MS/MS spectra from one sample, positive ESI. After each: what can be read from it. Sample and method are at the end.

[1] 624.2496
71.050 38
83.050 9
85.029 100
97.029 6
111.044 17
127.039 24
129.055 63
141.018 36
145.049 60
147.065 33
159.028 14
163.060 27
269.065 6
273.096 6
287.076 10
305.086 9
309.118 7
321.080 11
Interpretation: C26H42NO16+; most likely C26H38O16 as [M+NH4]+. No structure assigned. Class: Organooxygen compounds. Confidence 0.99. tR 3.8 min.
Peak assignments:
71.050: C4H7O+
83.050: C5H7O+
85.029: C4H5O2+
97.029: C5H5O2+
111.044: C6H7O2+
127.039: C6H7O3+
129.055: C6H9O3+
141.018: C6H5O4+
145.049: C6H9O4+
147.065: C6H11O4+
159.028: C6H7O5+
163.060: C6H11O5+
269.065: C12H13O7+
273.096: C12H17O7+
287.076: C12H15O8+
305.086: C12H17O9+
309.118: C12H21O9+

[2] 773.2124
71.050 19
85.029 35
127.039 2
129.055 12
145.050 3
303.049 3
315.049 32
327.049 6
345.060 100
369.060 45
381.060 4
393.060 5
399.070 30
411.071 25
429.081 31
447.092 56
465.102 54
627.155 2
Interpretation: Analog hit: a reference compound | CC1OC(OC2C(c3c(O)cc(OC4OC(CO)C(O)C(O)C4O)c4c(=O)cc(-c5ccc(O)cc5)oc34)OC(CO)C(O)C2O)C(O)C(O)C1O | [M+H]+ | delta +31.9898 | +O2. Likely C33H40O21, observed as [M+H]+. Reads as two more oxygens. The link is tentative. tR 3.2 min.
Peak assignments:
71.050: C4H7O+
85.029: C4H5O2+
127.039: C6H7O3+
303.049: C15H11O7+
315.049: C16H11O7+
327.049: C17H11O7+
345.060: C17H13O8+
369.060: C19H13O8+
381.060: C20H13O8+
393.060: C21H13O8+
399.070: C20H15O9+
411.071: C21H15O9+
429.081: C21H17O10+
447.092: C21H19O11+
465.102: C21H21O12+
627.155: C27H31O17+ (loss of C6H10O4)

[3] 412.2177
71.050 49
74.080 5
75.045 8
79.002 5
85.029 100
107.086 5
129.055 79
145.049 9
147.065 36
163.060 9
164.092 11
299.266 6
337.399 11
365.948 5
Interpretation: C17H34NO10+; most likely C17H30O10 as [M+NH4]+. No structure assigned. Confidence 0.97. tR 3.7 min.
Peak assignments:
71.050: C4H7O+
75.045: C3H7O2+
79.002: CH3O4+
85.029: C4H5O2+
107.086: C8H11+
129.055: C6H9O3+
145.049: C6H9O4+
147.065: C6H11O4+
163.060: C6H11O5+
164.092: C6H14NO4+
Possible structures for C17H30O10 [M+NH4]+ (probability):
C=C(C)CCOC1OC(COC2OC(C)C(O)C(O)C2O)C(O)C(O)C1O (in silico) 11%
C=CC(C)(C)OC1OC(COC2OC(C)C(O)C(O)C2O)C(O)C(O)C1O 6%
C=C(C)CCOC1OC(CO)C(O)C(O)C1OC1OC(C)C(O)C(O)C1O (in silico) 4%
other 79%

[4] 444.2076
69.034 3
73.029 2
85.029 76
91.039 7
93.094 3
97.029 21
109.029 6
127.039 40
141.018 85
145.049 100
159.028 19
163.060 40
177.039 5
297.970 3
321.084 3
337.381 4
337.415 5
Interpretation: C17H34NO12+; most likely C17H30O12 as [M+NH4]+. No structure assigned. Class: Fatty Acyls. Confidence 0.99. tR 3.5 min.
Peak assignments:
85.029: C4H5O2+
91.039: C3H7O3+
97.029: C5H5O2+
109.029: C6H5O2+
127.039: C6H7O3+
141.018: C6H5O4+
145.049: C6H9O4+
159.028: C6H7O5+
163.060: C6H11O5+
177.039: C6H9O6+

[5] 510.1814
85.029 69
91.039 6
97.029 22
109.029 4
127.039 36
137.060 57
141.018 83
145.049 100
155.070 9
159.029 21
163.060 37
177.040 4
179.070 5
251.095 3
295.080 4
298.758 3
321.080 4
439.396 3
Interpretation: The ion is C20H32NO14+. Confidence 0.96. tR 2.3 min.
Peak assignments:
85.029: C4H5O2+
91.039: C3H7O3+
97.029: C5H5O2+
127.039: C6H7O3+
137.060: C8H9O2+
141.018: C6H5O4+
145.049: C6H9O4+
155.070: C8H11O3+
159.029: C6H7O5+
163.060: C6H11O5+
179.070: C10H11O3+

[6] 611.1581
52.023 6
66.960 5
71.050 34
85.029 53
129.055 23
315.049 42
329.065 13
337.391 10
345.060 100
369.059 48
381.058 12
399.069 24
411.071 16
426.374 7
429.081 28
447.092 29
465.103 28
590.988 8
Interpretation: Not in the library, but it fragments like isovitexin 2''-O-rhamnoside (CC1OC(OC2C(c3c(O)cc4oc(-c5ccc(O)cc5)cc(=O)c4c3O)OC(CO)C(O)C2O)C(O)C(O)C1O) offset by +31.9898 = +O2. That gives C27H30O16 ([M+H]+). Treat the relationship as a lead only. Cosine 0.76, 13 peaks. tR 2.0 min.
Peak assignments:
71.050: C4H7O+
85.029: C4H5O2+
129.055: C6H9O3+
315.049: C16H11O7+
329.065: C17H13O7+
345.060: C17H13O8+
369.059: C19H13O8+
429.081: C21H17O10+ (loss of C6H14O6)
447.092: C21H19O11+ (loss of C6H12O5)
465.103: C21H21O12+ (loss of C6H10O4)

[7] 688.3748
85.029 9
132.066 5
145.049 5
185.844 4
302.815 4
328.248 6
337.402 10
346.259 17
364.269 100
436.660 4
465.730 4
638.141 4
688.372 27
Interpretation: The ion is C30H58NO16+. Confidence 0.91. tR 3.8 min.
Peak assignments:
85.029: C4H5O2+
132.066: C5H10NO3+
145.049: C6H9O4+
328.248: C18H34NO4+
346.259: C18H36NO5+
364.269: C18H38NO6+
688.372: C30H58NO16+ (precursor)

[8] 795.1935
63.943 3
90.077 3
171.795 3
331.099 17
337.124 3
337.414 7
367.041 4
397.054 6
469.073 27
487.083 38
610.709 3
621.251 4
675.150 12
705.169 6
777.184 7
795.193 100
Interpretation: C33H40NaO21+; most likely C33H40O21 as [M+Na]+. No structure assigned. Confidence 0.96. tR 2.0 min.
Peak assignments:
331.099: C12H20NaO9+
337.124: C24H17O2+
367.041: C17H12NaO8+
469.073: C21H18NaO11+
487.083: C21H20NaO12+
675.150: C29H32NaO17+ (loss of C4H8O4)
705.169: C32H33O18+ (loss of CH7NaO3)
777.184: C33H38NaO20+ (loss of H2O)
795.193: C33H40NaO21+ (precursor)

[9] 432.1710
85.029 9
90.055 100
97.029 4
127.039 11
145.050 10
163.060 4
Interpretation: Formula only (level 4): ion C15H30NO13+; adduct uncertain. tR 1.8 min.
Peak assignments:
85.029: C4H5O2+
97.029: C5H5O2+
127.039: C6H7O3+
145.050: C6H9O4+
163.060: C6H11O5+

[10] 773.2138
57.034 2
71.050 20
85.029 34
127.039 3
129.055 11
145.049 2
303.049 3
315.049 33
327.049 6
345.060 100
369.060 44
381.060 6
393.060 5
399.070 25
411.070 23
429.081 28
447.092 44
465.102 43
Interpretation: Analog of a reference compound (CC1OC(OC2C(c3c(O)cc(OC4OC(CO)C(O)C(O)C4O)c4c(=O)cc(-c5ccc(O)cc5)oc34)OC(CO)C(O)C2O)C(O)C(O)C1O); mass difference +31.9898, +O2. Likely C33H40O21, observed as [M+H]+. Probably two more oxygens; the site is not known. The link is tentative. tR 1.9 min.
Peak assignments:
71.050: C4H7O+
85.029: C4H5O2+
127.039: C6H7O3+
303.049: C15H11O7+
315.049: C16H11O7+
327.049: C17H11O7+
345.060: C17H13O8+
369.060: C19H13O8+
381.060: C20H13O8+
399.070: C20H15O9+
411.070: C21H15O9+
429.081: C21H17O10+
447.092: C21H19O11+
465.102: C21H21O12+

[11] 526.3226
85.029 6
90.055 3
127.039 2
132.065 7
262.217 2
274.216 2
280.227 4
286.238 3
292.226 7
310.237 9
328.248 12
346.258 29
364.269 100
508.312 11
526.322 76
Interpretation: C24H48NO11+; most likely C24H47NO11 as [M+H]+. No structure assigned. Class: Fatty Acyls. Confidence 0.98. tR 3.9 min.
Peak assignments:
85.029: C4H5O2+
132.065: C5H10NO3+
328.248: C18H34NO4+ (loss of C6H14O7)
346.258: C18H36NO5+ (loss of C6H12O6)
364.269: C18H38NO6+ (loss of C6H10O5)
508.312: C24H46NO10+ (loss of H2O)
526.322: C24H48NO11+ (precursor)

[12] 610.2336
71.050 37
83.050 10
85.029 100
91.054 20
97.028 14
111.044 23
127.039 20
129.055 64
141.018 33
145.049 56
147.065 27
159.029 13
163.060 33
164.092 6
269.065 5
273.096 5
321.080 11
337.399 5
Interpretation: C25H40NO16+; most likely C25H36O16 as [M+NH4]+. No structure assigned. Confidence 0.99. tR 3.5 min.
Peak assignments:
71.050: C4H7O+
83.050: C5H7O+
85.029: C4H5O2+
91.054: C7H7+
97.028: C5H5O2+
111.044: C6H7O2+
127.039: C6H7O3+
129.055: C6H9O3+
141.018: C6H5O4+
145.049: C6H9O4+
147.065: C6H11O4+
159.029: C6H7O5+
163.060: C6H11O5+
164.092: C6H14NO4+
269.065: C12H13O7+
273.096: C12H17O7+

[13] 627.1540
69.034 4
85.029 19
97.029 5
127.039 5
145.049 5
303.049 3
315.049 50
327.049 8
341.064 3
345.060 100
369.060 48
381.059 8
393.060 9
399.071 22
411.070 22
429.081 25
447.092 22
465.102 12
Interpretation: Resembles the [M+H]+ spectrum of Vitexin 2''-O-beta-D-glucoside (O=c1cc(-c2ccc(O)cc2)oc2c(C3OC(CO)C(O)C(O)C3OC3OC(CO)C(O)C(O)C3O)c(O)cc(O)c12, m/z 595.1657); the precursor differs by +O2. Ion C27H31O17+, neutral C27H30O17. Reads as two more oxygens. Treat the relationship as a lead only. tR 3.4 min.
Peak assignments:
69.034: C4H5O+
85.029: C4H5O2+
97.029: C5H5O2+
127.039: C6H7O3+
303.049: C15H11O7+
315.049: C16H11O7+
327.049: C17H11O7+
341.064: C18H13O7+
345.060: C17H13O8+
369.060: C19H13O8+
399.071: C20H15O9+
429.081: C21H17O10+ (loss of C6H14O7)
447.092: C21H19O11+ (loss of C6H12O6)
465.102: C21H21O12+ (loss of C6H10O5)

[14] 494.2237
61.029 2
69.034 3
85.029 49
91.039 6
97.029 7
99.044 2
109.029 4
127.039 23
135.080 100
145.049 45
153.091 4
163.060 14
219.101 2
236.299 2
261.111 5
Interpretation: C21H36NO12+; most likely C21H32O12 as [M+NH4]+. No structure assigned. Class: Organooxygen compounds. Confidence 1.00. tR 4.0 min.
Peak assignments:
85.029: C4H5O2+
91.039: C3H7O3+
97.029: C5H5O2+
127.039: C6H7O3+
135.080: C9H11O+
145.049: C6H9O4+
163.060: C6H11O5+
261.111: C15H17O4+
Possible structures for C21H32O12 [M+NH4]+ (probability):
COc1ccc(CCOC2OC(COC3OC(CO)C(O)C(O)C3O)C(O)C(O)C2O)cc1 (in silico) 9%
COc1ccc(CCOC2OC(CO)C(O)C(OC3OC(CO)C(O)C(O)C3O)C2O)cc1 (in silico) 4%
other 87%

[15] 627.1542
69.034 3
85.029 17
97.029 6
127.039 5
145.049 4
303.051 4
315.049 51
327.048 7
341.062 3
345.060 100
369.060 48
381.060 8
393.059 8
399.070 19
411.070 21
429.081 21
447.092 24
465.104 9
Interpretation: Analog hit: Vitexin 2''-O-beta-D-glucoside | O=c1cc(-c2ccc(O)cc2)oc2c(C3OC(CO)C(O)C(O)C3OC3OC(CO)C(O)C(O)C3O)c(O)cc(O)c12 | [M+H]+ | delta +31.9898 | +O2. So [M+H]+ of C27H30O17. Reads as two more oxygens. The link is tentative. tR 1.9 min.
Peak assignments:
69.034: C4H5O+
85.029: C4H5O2+
97.029: C5H5O2+
127.039: C6H7O3+
303.051: C15H11O7+
315.049: C16H11O7+
345.060: C17H13O8+
369.060: C19H13O8+
399.070: C20H15O9+
429.081: C21H17O10+ (loss of C6H14O7)
447.092: C21H19O11+ (loss of C6H12O6)
465.104: C21H21O12+ (loss of C6H10O5)

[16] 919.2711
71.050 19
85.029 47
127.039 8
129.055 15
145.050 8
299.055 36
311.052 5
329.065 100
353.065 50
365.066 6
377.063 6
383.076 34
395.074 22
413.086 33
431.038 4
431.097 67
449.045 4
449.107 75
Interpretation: The ion is C39H51O25+. Confidence 0.99. tR 3.5 min.
Peak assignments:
71.050: C4H7O+
85.029: C4H5O2+
127.039: C6H7O3+
129.055: C6H9O3+
145.050: C6H9O4+
299.055: C16H11O6+
329.065: C17H13O7+
353.065: C19H13O7+
365.066: C20H13O7+
383.076: C20H15O8+
413.086: C21H17O9+
431.097: C21H19O10+
449.107: C21H21O11+

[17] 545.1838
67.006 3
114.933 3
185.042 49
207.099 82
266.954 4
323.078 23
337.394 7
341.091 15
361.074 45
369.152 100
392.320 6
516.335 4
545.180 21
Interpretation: C22H34NaO14+; most likely C22H34O14 as [M+Na]+. No structure assigned. Confidence 0.96. tR 3.9 min.
Peak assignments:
185.042: C6H10NaO5+
207.099: C10H16NaO3+
361.074: C12H18NaO11+ (loss of C10H16O3)
369.152: C16H26NaO8+ (loss of C6H8O6)
545.180: C22H34NaO14+ (precursor)

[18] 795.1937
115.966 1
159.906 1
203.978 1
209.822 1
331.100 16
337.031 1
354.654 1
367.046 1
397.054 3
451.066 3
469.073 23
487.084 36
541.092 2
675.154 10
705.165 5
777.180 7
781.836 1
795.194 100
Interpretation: C33H40NaO21+; most likely C33H40O21 as [M+Na]+. No structure assigned. Confidence 0.98. tR 3.4 min.
Peak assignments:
331.100: C12H20NaO9+
397.054: C18H14NaO9+
451.066: C21H16NaO10+
469.073: C21H18NaO11+
487.084: C21H20NaO12+
795.194: C33H40NaO21+ (precursor)

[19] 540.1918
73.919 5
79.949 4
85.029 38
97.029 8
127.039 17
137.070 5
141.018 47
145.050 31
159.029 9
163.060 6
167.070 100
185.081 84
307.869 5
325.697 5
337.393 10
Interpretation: The ion is C21H34NO15+. Confidence 1.00. tR 2.3 min.
Peak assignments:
85.029: C4H5O2+
97.029: C5H5O2+
127.039: C6H7O3+
141.018: C6H5O4+
145.050: C6H9O4+
159.029: C6H7O5+
163.060: C6H11O5+
167.070: C9H11O3+
185.081: C9H13O4+

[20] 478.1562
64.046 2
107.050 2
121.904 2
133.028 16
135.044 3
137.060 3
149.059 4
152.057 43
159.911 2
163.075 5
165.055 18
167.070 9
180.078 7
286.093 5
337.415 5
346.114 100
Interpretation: Not annotated. tR 3.2 min.

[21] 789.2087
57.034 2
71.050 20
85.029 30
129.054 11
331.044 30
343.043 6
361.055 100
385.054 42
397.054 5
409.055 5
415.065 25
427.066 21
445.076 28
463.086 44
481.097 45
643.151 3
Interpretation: C33H41O22+; most likely C33H40O22 as [M+H]+. No structure assigned. Class: Flavonoids. Confidence 0.99. tR 1.9 min.
Peak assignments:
71.050: C4H7O+
85.029: C4H5O2+
129.054: C6H9O3+
331.044: C16H11O8+
361.055: C17H13O9+
385.054: C19H13O9+
397.054: C20H13O9+
409.055: C21H13O9+
415.065: C20H15O10+
427.066: C21H15O10+
445.076: C21H17O11+
463.086: C21H19O12+
481.097: C21H21O13+

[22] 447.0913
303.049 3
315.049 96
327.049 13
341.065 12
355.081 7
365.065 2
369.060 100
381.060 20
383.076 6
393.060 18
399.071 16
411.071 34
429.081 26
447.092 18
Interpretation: The ion is C21H19O11+. Confidence 0.99. tR 3.4 min.
Peak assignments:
315.049: C16H11O7+ (loss of C5H8O4)
327.049: C17H11O7+ (loss of C4H8O4)
341.065: C18H13O7+ (loss of C3H6O4)
355.081: C19H15O7+ (loss of C2H4O4)
369.060: C19H13O8+ (loss of C2H6O3)
381.060: C20H13O8+ (loss of CH6O3)
383.076: C20H15O8+ (loss of CH2O2 + H2O)
393.060: C21H13O8+ (loss of 3 H2O)
399.071: C20H15O9+ (loss of CH4O2)
411.071: C21H15O9+ (loss of 2 H2O)
429.081: C21H17O10+ (loss of H2O)
447.092: C21H19O11+ (precursor)
Possible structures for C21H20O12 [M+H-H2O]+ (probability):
6-C-Glucosylquercetin, O=c1c(O)c(-c2ccc(O)c(O)c2)oc2cc(O)c(C3OC(CO)C(O)C(O)C3O)c(O)c12 10%
other 90%

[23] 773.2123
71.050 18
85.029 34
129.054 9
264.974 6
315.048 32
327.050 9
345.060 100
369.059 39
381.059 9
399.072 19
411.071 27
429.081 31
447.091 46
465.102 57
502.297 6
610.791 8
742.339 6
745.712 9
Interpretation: C33H41O21+; most likely C33H40O21 as [M+H]+. No structure assigned. Class: Flavonoids. Confidence 0.98. tR 2.7 min.
Peak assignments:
71.050: C4H7O+
85.029: C4H5O2+
129.054: C6H9O3+
327.050: C17H11O7+
345.060: C17H13O8+
369.059: C19H13O8+
399.072: C20H15O9+
411.071: C21H15O9+
429.081: C21H17O10+
447.091: C21H19O11+
465.102: C21H21O12+

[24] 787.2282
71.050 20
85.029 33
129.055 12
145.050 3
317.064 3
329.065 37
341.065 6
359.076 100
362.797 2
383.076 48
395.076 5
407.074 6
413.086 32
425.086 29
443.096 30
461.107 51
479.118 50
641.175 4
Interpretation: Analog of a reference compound (CC1OC(OC2C(c3c(O)cc(OC4OC(CO)C(O)C(O)C4O)c4c(=O)cc(-c5ccc(O)cc5)oc34)OC(CO)C(O)C2O)C(O)C(O)C1O); mass difference +46.0055, +CH2O2. That gives C34H42O21 ([M+H]+). The scaffold is a hypothesis. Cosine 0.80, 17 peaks. tR 3.7 min.
Peak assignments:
71.050: C4H7O+
85.029: C4H5O2+
129.055: C6H9O3+
317.064: C16H13O7+
329.065: C17H13O7+
341.065: C18H13O7+
359.076: C18H15O8+
383.076: C20H15O8+
395.076: C21H15O8+
413.086: C21H17O9+
425.086: C22H17O9+
443.096: C22H19O10+
461.107: C22H21O11+
479.118: C22H23O12+
641.175: C28H33O17+ (loss of C6H10O4)

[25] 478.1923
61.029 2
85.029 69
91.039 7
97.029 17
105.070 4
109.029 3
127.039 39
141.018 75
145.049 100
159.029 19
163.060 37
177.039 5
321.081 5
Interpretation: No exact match. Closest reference: Phenylethyl primeveroside, OC1COC(OCC2OC(OCCc3ccccc3)C(O)C(O)C2O)C(O)C1O ([M+NH4]+ 434.2021), shifted by +43.9898 (+CO2). So [M+NH4]+ of C20H28O12. Suggests a carboxyl group added. Treat the relationship as a lead only. tR 3.9 min.
Peak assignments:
85.029: C4H5O2+
97.029: C5H5O2+
105.070: C8H9+
109.029: C6H5O2+
127.039: C6H7O3+
141.018: C6H5O4+
145.049: C6H9O4+
159.029: C6H7O5+
163.060: C6H11O5+
177.039: C6H9O6+

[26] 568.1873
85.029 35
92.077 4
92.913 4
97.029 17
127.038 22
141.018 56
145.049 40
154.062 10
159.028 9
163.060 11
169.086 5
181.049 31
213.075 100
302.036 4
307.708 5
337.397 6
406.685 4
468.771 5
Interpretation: C22H34NO16+; most likely C22H30O16 as [M+NH4]+. No structure assigned. Class: Tannins. Confidence 0.99. tR 3.8 min.
Peak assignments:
85.029: C4H5O2+
97.029: C5H5O2+
127.038: C6H7O3+
141.018: C6H5O4+
145.049: C6H9O4+
154.062: C8H10O3+•
163.060: C6H11O5+
169.086: C9H13O3+
181.049: C9H9O4+
213.075: C10H13O5+
302.036: C7H12NO12+

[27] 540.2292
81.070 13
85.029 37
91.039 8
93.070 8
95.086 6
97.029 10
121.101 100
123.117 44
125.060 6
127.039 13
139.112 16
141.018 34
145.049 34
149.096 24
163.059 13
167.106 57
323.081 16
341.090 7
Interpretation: C22H38NO14+; most likely C22H34O14 as [M+NH4]+. No structure assigned. Confidence 0.98. tR 3.9 min.
Peak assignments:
81.070: C6H9+
85.029: C4H5O2+
91.039: C3H7O3+
93.070: C7H9+
95.086: C7H11+
97.029: C5H5O2+
121.101: C9H13+
123.117: C9H15+
125.060: C7H9O2+
127.039: C6H7O3+
139.112: C9H15O+
141.018: C6H5O4+
145.049: C6H9O4+
149.096: C10H13O+
163.059: C6H11O5+
167.106: C10H15O2+
323.081: C8H19O13+

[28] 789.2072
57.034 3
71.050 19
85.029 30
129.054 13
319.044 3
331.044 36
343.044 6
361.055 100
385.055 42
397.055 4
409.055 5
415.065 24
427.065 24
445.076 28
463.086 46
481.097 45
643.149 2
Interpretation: C33H41O22+; most likely C33H40O22 as [M+H]+. No structure assigned. Class: Flavonoids. Confidence 0.99. tR 3.1 min.
Peak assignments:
71.050: C4H7O+
85.029: C4H5O2+
129.054: C6H9O3+
331.044: C16H11O8+
343.044: C17H11O8+
361.055: C17H13O9+
385.055: C19H13O9+
397.055: C20H13O9+
409.055: C21H13O9+
415.065: C20H15O10+
427.065: C21H15O10+
445.076: C21H17O11+
463.086: C21H19O12+
481.097: C21H21O13+

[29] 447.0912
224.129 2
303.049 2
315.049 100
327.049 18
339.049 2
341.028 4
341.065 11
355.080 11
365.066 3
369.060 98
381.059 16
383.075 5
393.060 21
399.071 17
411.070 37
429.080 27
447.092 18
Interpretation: The ion is C21H19O11+. Confidence 0.99. tR 1.9 min.
Peak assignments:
315.049: C16H11O7+ (loss of C5H8O4)
327.049: C17H11O7+ (loss of C4H8O4)
341.065: C18H13O7+ (loss of C3H6O4)
355.080: C19H15O7+ (loss of C2H4O4)
369.060: C19H13O8+ (loss of C2H6O3)
383.075: C20H15O8+ (loss of CH2O2 + H2O)
393.060: C21H13O8+ (loss of 3 H2O)
399.071: C20H15O9+ (loss of CH4O2)
411.070: C21H15O9+ (loss of 2 H2O)
429.080: C21H17O10+ (loss of H2O)
447.092: C21H19O11+ (precursor)
Possible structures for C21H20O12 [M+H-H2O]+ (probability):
6-C-Glucosylquercetin, O=c1c(O)c(-c2ccc(O)c(O)c2)oc2cc(O)c(C3OC(CO)C(O)C(O)C3O)c(O)c12 10%
other 90%

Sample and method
Species: Albuca bracteata
Acquired on: Orbitrap Fusion
Study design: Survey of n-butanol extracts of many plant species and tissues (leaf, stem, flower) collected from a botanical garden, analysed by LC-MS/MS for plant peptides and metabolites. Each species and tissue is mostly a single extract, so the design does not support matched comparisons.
Setting: botanical garden, adult live plants
Material: flower
Title: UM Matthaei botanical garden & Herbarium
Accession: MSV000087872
